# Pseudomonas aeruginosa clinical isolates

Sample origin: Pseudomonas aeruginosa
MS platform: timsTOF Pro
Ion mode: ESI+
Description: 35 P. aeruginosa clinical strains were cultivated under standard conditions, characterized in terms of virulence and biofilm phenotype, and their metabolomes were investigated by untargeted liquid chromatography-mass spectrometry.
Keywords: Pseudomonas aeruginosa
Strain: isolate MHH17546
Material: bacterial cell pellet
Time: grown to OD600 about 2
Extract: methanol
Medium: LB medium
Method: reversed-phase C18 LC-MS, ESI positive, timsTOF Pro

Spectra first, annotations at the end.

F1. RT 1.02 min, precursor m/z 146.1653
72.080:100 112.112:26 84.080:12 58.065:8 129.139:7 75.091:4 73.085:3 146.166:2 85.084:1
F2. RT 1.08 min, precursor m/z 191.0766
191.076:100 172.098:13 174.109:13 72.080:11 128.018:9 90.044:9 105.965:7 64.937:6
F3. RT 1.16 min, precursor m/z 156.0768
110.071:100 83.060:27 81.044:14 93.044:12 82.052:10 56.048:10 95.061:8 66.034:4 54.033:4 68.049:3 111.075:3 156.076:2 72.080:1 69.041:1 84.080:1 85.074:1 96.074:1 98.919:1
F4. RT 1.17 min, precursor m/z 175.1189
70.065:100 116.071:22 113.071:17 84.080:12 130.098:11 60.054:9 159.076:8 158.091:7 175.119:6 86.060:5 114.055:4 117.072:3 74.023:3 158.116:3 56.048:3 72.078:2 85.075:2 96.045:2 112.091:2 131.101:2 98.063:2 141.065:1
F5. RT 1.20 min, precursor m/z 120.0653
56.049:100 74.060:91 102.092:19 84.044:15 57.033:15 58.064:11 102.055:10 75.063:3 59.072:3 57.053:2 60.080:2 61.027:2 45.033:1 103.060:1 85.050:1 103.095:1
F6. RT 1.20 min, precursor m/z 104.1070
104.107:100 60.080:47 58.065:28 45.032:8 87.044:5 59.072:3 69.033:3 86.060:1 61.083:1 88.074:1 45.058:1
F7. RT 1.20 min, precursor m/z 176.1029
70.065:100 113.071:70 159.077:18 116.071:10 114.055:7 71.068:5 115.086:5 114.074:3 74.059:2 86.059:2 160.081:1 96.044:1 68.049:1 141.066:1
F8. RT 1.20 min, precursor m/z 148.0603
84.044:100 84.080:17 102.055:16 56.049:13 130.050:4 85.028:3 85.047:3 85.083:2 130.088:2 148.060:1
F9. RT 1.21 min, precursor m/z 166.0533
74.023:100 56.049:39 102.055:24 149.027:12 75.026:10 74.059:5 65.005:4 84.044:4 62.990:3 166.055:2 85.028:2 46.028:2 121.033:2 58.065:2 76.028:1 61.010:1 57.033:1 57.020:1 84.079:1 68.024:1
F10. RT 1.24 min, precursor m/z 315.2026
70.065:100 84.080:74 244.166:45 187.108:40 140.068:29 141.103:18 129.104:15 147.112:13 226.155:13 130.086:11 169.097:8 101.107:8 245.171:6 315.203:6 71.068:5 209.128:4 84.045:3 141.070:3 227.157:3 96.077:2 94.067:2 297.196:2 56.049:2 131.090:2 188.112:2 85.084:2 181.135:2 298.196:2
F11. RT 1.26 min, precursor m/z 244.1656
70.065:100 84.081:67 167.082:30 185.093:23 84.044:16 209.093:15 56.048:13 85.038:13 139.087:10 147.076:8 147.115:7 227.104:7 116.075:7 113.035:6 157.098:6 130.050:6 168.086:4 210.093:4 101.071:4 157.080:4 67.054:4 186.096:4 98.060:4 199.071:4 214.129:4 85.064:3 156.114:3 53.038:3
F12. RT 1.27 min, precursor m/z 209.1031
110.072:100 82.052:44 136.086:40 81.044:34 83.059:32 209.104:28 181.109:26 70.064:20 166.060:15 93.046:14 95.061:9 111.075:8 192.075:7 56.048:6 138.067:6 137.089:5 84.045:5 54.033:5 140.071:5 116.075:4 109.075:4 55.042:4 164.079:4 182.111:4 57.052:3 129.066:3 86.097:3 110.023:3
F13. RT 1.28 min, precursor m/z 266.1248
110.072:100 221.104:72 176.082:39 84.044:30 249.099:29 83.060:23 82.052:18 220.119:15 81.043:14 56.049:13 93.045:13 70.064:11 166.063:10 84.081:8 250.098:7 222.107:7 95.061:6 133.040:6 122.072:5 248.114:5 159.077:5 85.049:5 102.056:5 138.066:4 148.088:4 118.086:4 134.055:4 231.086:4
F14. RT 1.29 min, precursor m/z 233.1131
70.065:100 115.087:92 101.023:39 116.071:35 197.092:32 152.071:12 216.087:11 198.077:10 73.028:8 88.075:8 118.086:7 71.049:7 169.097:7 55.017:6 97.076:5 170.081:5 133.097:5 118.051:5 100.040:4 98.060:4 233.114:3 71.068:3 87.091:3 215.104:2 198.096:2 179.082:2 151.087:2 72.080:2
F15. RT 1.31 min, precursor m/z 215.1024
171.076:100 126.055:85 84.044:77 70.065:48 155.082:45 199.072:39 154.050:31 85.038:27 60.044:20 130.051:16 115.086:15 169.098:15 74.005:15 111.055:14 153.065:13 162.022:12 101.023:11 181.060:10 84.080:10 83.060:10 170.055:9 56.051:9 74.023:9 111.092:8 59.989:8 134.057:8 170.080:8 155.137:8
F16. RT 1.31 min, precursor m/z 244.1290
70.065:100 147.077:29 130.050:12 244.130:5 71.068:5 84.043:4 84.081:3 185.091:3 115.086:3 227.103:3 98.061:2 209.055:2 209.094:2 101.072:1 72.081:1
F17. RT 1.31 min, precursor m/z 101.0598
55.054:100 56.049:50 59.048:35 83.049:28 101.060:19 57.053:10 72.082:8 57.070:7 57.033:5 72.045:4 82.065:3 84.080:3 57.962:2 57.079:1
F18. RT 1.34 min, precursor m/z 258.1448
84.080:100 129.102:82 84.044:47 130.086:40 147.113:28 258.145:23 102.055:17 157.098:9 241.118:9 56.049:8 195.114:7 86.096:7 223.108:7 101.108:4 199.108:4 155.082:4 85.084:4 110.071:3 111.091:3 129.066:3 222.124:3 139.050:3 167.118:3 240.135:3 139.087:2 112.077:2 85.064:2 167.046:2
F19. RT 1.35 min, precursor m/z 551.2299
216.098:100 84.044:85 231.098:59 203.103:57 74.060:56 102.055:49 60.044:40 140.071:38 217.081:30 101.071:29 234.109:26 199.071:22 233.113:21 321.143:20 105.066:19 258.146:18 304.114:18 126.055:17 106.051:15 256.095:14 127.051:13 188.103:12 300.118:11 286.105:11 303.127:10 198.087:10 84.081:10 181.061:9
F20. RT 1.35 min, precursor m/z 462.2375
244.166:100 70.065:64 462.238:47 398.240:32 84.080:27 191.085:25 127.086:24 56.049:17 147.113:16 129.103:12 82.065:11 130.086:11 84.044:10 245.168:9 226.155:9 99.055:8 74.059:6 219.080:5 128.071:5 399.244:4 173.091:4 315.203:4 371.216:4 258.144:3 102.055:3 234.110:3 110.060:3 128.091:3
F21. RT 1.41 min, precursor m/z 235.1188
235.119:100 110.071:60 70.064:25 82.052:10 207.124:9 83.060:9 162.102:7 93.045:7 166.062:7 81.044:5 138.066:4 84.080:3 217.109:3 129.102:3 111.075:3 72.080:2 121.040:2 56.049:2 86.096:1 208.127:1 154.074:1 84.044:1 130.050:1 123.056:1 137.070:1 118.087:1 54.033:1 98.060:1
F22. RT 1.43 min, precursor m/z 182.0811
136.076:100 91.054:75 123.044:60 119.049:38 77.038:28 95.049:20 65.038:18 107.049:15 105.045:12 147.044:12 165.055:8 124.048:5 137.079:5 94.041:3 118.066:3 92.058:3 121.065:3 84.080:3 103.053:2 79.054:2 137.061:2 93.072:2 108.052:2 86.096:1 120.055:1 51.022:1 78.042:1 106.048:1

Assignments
F1 (146.1653): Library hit: spermidine; C7H19N3; [M+H]+; NCCCCNCCCN. (Organic nitrogen compounds > Organonitrogen compounds).
Assigned peaks: 146.166: precursor | 129.139: C7H17N2+ (loss of NH3) | 75.091: C3H11N2+ (loss of C4H9N) | 72.080: C4H10N+ (loss of C3H10N2) | 58.065: C3H8N+ (loss of C4H12N2)
F2 (191.0766): No confident match or formula.
F3 (156.0768): [M+H]+, C6H9N3O2, NC(Cc1c[nH]cn1)C(=O)O, histidine [level 2]. Compound class: Organic acids and derivatives / Carboxylic acids and derivatives.
Assigned peaks: 156.076: precursor | 110.071: C5H8N3+ histidine immonium | 95.061: C5H7N2+ (loss of CH3NO2) | 93.044: C5H5N2+ (loss of CH5NO2) | 83.060: C4H7N2+ (loss of C2H3NO2) | 81.044: C4H5N2+ (loss of C2H5NO2) | 68.049: C4H6N+ (loss of C2H4N2O2) | 54.033: C3H4N+
F4 (175.1189): Level 3: C6H14N4O2 | [M+H]+ | Arginine or isomer | N=C(N)NCCCC(N)C(=O)O. (Organic acids and derivatives > Carboxylic acids and derivatives).
Assigned peaks: 175.119: precursor | 130.098: C5H12N3O+ (loss of CH3NO) | 116.071: C5H10NO2+ (loss of CH5N3) | 70.065: C4H8N+
F5 (120.0653): Likely formula C4H9NO3 ([M+H]+, ion C4H10NO3+). Likely class: Carboxylic acids and derivatives.
Assigned peaks: 102.055: C4H8NO2+ (loss of H2O) | 84.044: C4H6NO+ (loss of 2 H2O) | 74.060: C3H8NO+ (loss of CH2O2) | 58.064: C3H8N+ (loss of CH2O3) | 57.033: C3H5O+ (loss of CH5NO2) | 56.049: C3H6N+ (loss of CH2O2 + H2O)
Structure candidates for C4H9NO3 [M+H]+, most likely first: threonine, CC(O)C(N)C(=O)O (0.16) | other (0.84)
F6 (104.1070): Choline, C[N+](C)(C)CCO; C5H14NO, [M]+. No standard was run. Likely class: Organonitrogen compounds. Confidence 0.93.
Assigned peaks: 104.107: precursor | 60.080: C3H10N+ protonated trimethylamine | 58.065: C3H8N+ dimethyliminium
Structure candidates for C5H14NO [M]+, most likely first: Choline, C[N+](C)(C)CCO (0.93) | other (0.07)
F7 (176.1029): Putatively Citrulline (C6H13N3O3, [M+H]+): N(CCCC(N)C(=O)O)C(N)=O. Class: Carboxylic acids and derivatives.
Assigned peaks: 159.077: C6H11N2O3+ (loss of NH3) | 141.066: C6H9N2O2+ (loss of H2O + NH3) | 116.071: C5H10NO2+ (loss of CH4N2O) | 115.086: C5H11N2O+ (loss of CH3NO2) | 114.055: C5H8NO2+ (loss of CH6N2O) | 113.071: C5H9N2O+ (loss of CH5NO2) | 96.044: C5H6NO+ (loss of CH8N2O2) | 86.059: C4H8NO+ (loss of C2H6N2O2) | 70.065: C4H8N+ | 68.049: C4H6N+
F8 (148.0603): Level 2: glutamic acid | C5H9NO4 | [M+H]+ | NC(CCC(=O)O)C(=O)O. Class: Organic acids and derivatives / Carboxylic acids and derivatives.
Assigned peaks: 148.060: precursor | 130.050: C5H8NO3+ (loss of H2O) | 102.055: C4H8NO2+ (loss of CH2O2) | 85.028: C4H5O2+ (loss of CH5NO2) | 84.044: C4H6NO+ (loss of CH2O2 + H2O) | 56.049: C3H6N+ (loss of C2H4O4)
F9 (166.0533): Methionine sulfoxide, C5H11NO3S, [M+H]+, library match (level 2). SMILES C[S+]([O-])CCC(N)C(=O)O. Compound class: Organic acids and derivatives / Carboxylic acids and derivatives.
Assigned peaks: 166.055: precursor | 149.027: C5H9O3S+ (loss of NH3) | 102.055: C4H8NO2+ (loss of CH4OS) | 85.028: C4H5O2+ (loss of CH7NOS) | 84.044: C4H6NO+ (loss of CH6O2S) | 74.059: C3H8NO+ (loss of C2H4O2S) | 74.023: C2H4NO2+ (loss of C3H8OS) | 65.005: CH5OS+ | 62.990: CH3OS+ | 61.010: C2H5S+ | 58.065: C3H8N+ | 57.033: C3H5O+ | 56.049: C3H6N+
F10 (315.2026): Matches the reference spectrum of alanylprolyllysine. Formula C14H26N4O4, ion [M+H]+, structure CC(N)C(=O)N1CCCC1C(=O)NC(CCCCN)C(=O)O. Belongs to Organic Polymers > Polypeptides.
Assigned peaks: 315.203: precursor | 244.166: C11H22N3O3+ (loss of C3H5NO) | 226.155: C11H20N3O2+ (loss of C3H7NO2) | 209.128: C11H17N2O2+ | 187.108: C8H15N2O3+ | 169.097: C8H13N2O2+ | 147.112: C6H15N2O2+ | 141.103: C7H13N2O+ | 130.086: C6H12NO2+ | 101.107: C5H13N2+ | 84.080: C5H10N+ | 70.065: C4H8N+ pyrrolinium (proline/pyrrolidine immonium)
F11 (244.1656): Ion formula C11H22N3O3+; adduct and structure open. Likely class: Carboxylic acids and derivatives. Possibly formed in the source. Confidence 1.00.
Assigned peaks: 185.093: C8H13N2O3+ (loss of C3H9N) | 167.082: C8H11N2O2+ (loss of C3H11NO) | 147.076: C5H11N2O3+ (loss of C6H11N) | 139.087: C7H11N2O+ | 130.050: C5H8NO3+ | 113.035: C4H5N2O2+ | 84.081: C5H10N+ | 84.044: C4H6NO+ | 70.065: C4H8N+
F12 (209.1031): Likely formula C9H12N4O2 ([M+H]+, ion C9H13N4O2+). Likely class: Carboxylic acids and derivatives. Confidence 0.92.
Assigned peaks: 209.104: precursor | 181.109: C8H13N4O+ (loss of CO) | 166.060: C7H8N3O2+ (loss of C2H5N) | 140.071: C7H10NO2+ (loss of C2H3N3) | 138.067: C6H8N3O+ (loss of C3H5NO) | 136.086: C7H10N3+ (loss of C2H3NO2) | 110.072: C5H8N3+ (loss of C4H5NO2) | 95.061: C5H7N2+ | 93.046: C5H5N2+ | 84.045: C4H6NO+ | 83.059: C4H7N2+ | 81.044: C4H5N2+ | 70.064: C4H8N+ | 54.033: C3H4N+
Structure candidates for C9H12N4O2 [M+H]+, most likely first: 3-(1H-imidazol-5-ylmethyl)-6-methylpiperazine-2,5-dione, CC1NC(=O)C(Cc2cnc[nH]2)NC1=O (in silico) (0.15) | CC1N=C(C(N)Cc2cnc[nH]2)OC1=O (in silico) (0.03) | other (0.82)
F13 (266.1248): Likely formula C11H15N5O3 ([M+H]+, ion C11H16N5O3+). Likely class: Carboxylic acids and derivatives. Confidence 0.84.
Assigned peaks: 249.099: C11H13N4O3+ (loss of NH3) | 248.114: C11H14N5O2+ (loss of H2O) | 221.104: C10H13N4O2+ (loss of CH3NO) | 220.119: C10H14N5O+ (loss of CH2O2) | 176.082: C9H10N3O+ (loss of C2H6N2O2) | 159.077: C6H11N2O3+ | 138.066: C6H8N3O+ | 133.040: C7H5N2O+ | 122.072: C6H8N3+ | 110.072: C5H8N3+ | 102.056: C4H8NO2+ | 95.061: C5H7N2+ | 93.045: C5H5N2+ | 84.081: C5H10N+ | 84.044: C4H6NO+ | 83.060: C4H7N2+ | 70.064: C4H8N+ | 56.049: C3H6N+
Structure candidates, most likely first: NC(=O)CCC1NC(=O)C(Cc2cnc[nH]2)NC1=O as [M+H]+ (in silico) (0.16) | NC(=O)C(Cc1cnc[nH]1)NC(=O)C1CCC(=O)N1 as [M+H]+ (0.06) | glutaminylhistidine, NC(=O)CCC(N)C(=O)NC(Cc1cnc[nH]1)C(=O)O as [M+H-H2O]+ (0.03) | other (0.75)
F14 (233.1131): Ion formula C9H17N2O5+; adduct and structure open. Likely class: Carboxylic acids and derivatives.
Assigned peaks: 233.114: precursor | 216.087: C9H14NO5+ (loss of NH3) | 198.077: C9H12NO4+ (loss of H2O + NH3) | 197.092: C9H13N2O3+ (loss of 2 H2O) | 170.081: C8H12NO3+ (loss of CH5NO2) | 169.097: C8H13N2O2+ (loss of CH2O2 + H2O) | 152.071: C8H10NO2+ (loss of CH7NO3) | 133.097: C5H13N2O2+ | 118.086: C5H12NO2+ | 118.051: C4H8NO3+ | 116.071: C5H10NO2+ | 115.087: C5H11N2O+ | 101.023: C4H5O3+ | 97.076: C5H9N2+ | 88.075: C4H10NO+ | 73.028: C3H5O2+ | 71.049: C4H7O+ | 70.065: C4H8N+ | 55.017: C3H3O+
F15 (215.1024): Ion formula C9H15N2O4+; adduct and structure open. Confidence 0.99.
Assigned peaks: 199.072: C8H11N2O4+ (loss of CH4) | 181.060: C8H9N2O3+ (loss of CH6O) | 171.076: C7H11N2O3+ (loss of C2H4O) | 170.080: C8H12NO3+ (loss of CH3NO) | 169.098: C8H13N2O2+ (loss of CH2O2) | 155.082: C7H11N2O2+ (loss of C2H4O2) | 154.050: C7H8NO3+ (loss of C2H7NO) | 153.065: C7H9N2O2+ (loss of C2H6O2) | 126.055: C6H8NO2+ (loss of C3H7NO2) | 115.086: C5H11N2O+ | 111.092: C6H11N2+ | 111.055: C5H7N2O+ | 101.023: C4H5O3+ | 84.044: C4H6NO+ | 83.060: C4H7N2+ | 74.023: C2H4NO2+ | 70.065: C4H8N+ | 60.044: C2H6NO+
F16 (244.1290): Ion formula C10H18N3O4+; adduct and structure open. Likely class: Carboxylic acids and derivatives. Possibly formed in the source. Confidence 1.00.
Assigned peaks: 244.130: precursor | 147.077: C5H11N2O3+ (loss of C5H7NO) | 130.050: C5H8NO3+ | 70.065: C4H8N+
F17 (101.0598): Likely formula C5H8O2 ([M+H]+, ion C5H9O2+). Confidence 0.98.
Assigned peaks: 101.060: precursor | 83.049: C5H7O+ (loss of H2O) | 57.070: C4H9+ (loss of CO2) | 57.033: C3H5O+ (loss of C2H4O) | 55.054: C4H7+ (loss of CH2O2)
Structure candidates for C5H8O2 [M+H]+, most likely first: 5-valerolactone, O=C1CCCCO1 (0.49) | 4-pentenoic acid, C=CCCC(=O)O (0.05) | Gamma-Valerolactone, CC1CCC(=O)O1 (0.05) | Glutaraldehyde, O=CCCCC=O (0.03) | other (0.38)
F18 (258.1448): Ion formula C11H20N3O4+; adduct and structure open. Likely class: Carboxylic acids and derivatives. Confidence 1.00.
Assigned peaks: 258.145: precursor | 241.118: C11H17N2O4+ (loss of NH3) | 223.108: C11H15N2O3+ (loss of H2O + NH3) | 199.108: C9H15N2O3+ (loss of C2H5NO) | 195.114: C10H15N2O2+ (loss of CH5NO2) | 157.098: C7H13N2O2+ | 155.082: C7H11N2O2+ | 147.113: C6H15N2O2+ | 130.086: C6H12NO2+ | 129.102: C6H13N2O+ | 102.055: C4H8NO2+ | 101.108: C5H13N2+ | 86.096: C5H12N+ | 84.080: C5H10N+ | 84.044: C4H6NO+ | 56.049: C3H6N+
F19 (551.2299): Likely formula C20H34N6O12 ([M+H]+, ion C20H35N6O12+). Likely class: Carboxylic acids and derivatives. Confidence 0.98.
Assigned peaks: 304.114: C11H18N3O7+ | 234.109: C8H16N3O5+ | 233.113: C9H17N2O5+ | 217.081: C8H13N2O5+ | 216.098: C8H14N3O4+ | 203.103: C8H15N2O4+ | 199.071: C8H11N2O4+ | 198.087: C8H12N3O3+ | 188.103: C7H14N3O3+ | 181.061: C8H9N2O3+ | 140.071: C7H10NO2+ | 127.051: C5H7N2O2+ | 126.055: C6H8NO2+ | 105.066: C3H9N2O2+ | 102.055: C4H8NO2+ | 101.071: C4H9N2O+ | 84.081: C5H10N+ | 84.044: C4H6NO+ | 74.060: C3H8NO+ | 60.044: C2H6NO+
Structure candidates for C20H34N6O12 [M+H]+, most likely first: CC(O)C(N)C(=O)NC(CCC(=O)O)C(=O)NC(CO)C(=O)NC(CCC(N)=O)C(=O)NC(CO)C(=O)O (in silico) (0.11) | other (0.89)
F20 (462.2375): Likely formula C19H35N5O6S ([M+H]+, ion C19H36N5O6S+). Likely class: Polypeptides. Confidence 0.95.
Assigned peaks: 462.238: precursor | 398.240: C18H32N5O5+ (loss of CH4OS) | 244.166: C11H22N3O3+ | 226.155: C11H20N3O2+ | 147.113: C6H15N2O2+ | 130.086: C6H12NO2+ | 129.103: C6H13N2O+ | 128.071: C6H10NO2+ | 127.086: C6H11N2O+ | 99.055: C4H7N2O+ | 84.080: C5H10N+ | 84.044: C4H6NO+ | 82.065: C5H8N+ | 74.059: C3H8NO+ | 70.065: C4H8N+ | 56.049: C3H6N+
Structure candidates for C19H35N5O6S [M+H]+, most likely first: CC(NC(=O)C(N)CCS(C)=O)C(=O)N1CCCC1C(=O)NC(CCCCN)C(=O)O (in silico) (0.13) | other (0.87)
F21 (235.1188): Level 2: Cyclo(his-pro) | C11H14N4O2 | [M+H]+ | O=C1NC(Cc2cnc[nH]2)C(=O)N2CCCC12. (Organic acids and derivatives > Carboxylic acids and derivatives).
Assigned peaks: 235.119: precursor | 217.109: C11H13N4O+ (loss of H2O) | 207.124: C10H15N4O+ (loss of CO) | 166.062: C7H8N3O2+ (loss of C4H7N) | 162.102: C9H12N3+ (loss of C2H3NO2) | 138.066: C6H8N3O+ (loss of C5H7NO) | 137.070: C7H9N2O+ (loss of C4H6N2O) | 123.056: C6H7N2O+ | 121.040: C6H5N2O+ | 110.071: C5H8N3+ | 98.060: C5H8NO+ | 93.045: C5H5N2+ | 83.060: C4H7N2+ | 81.044: C4H5N2+ | 70.064: C4H8N+ | 56.049: C3H6N+ | 54.033: C3H4N+
F22 (182.0811): Tyrosine, C9H11NO3, [M+H]+, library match (level 2). SMILES NC(Cc1ccc(O)cc1)C(=O)O. Compound class: Organic acids and derivatives / Carboxylic acids and derivatives.
Assigned peaks: 165.055: C9H9O3+ (loss of NH3) | 147.044: C9H7O2+ (loss of H2O + NH3) | 137.061: C8H9O2+ (loss of CH3NO) | 136.076: C8H10NO+ tyrosine immonium | 123.044: C7H7O2+ (loss of C2H5NO) | 121.065: C8H9O+ (loss of CH3NO2) | 119.049: C8H7O+ (loss of CH5NO2) | 118.066: C8H8N+ (loss of CH2O2 + H2O) | 107.049: C7H7O+ hydroxybenzyl | 95.049: C6H7O+ (loss of C3H5NO2) | 91.054: C7H7+ benzyl/tropylium | 77.038: C6H5+ phenyl | 65.038: C5H5+
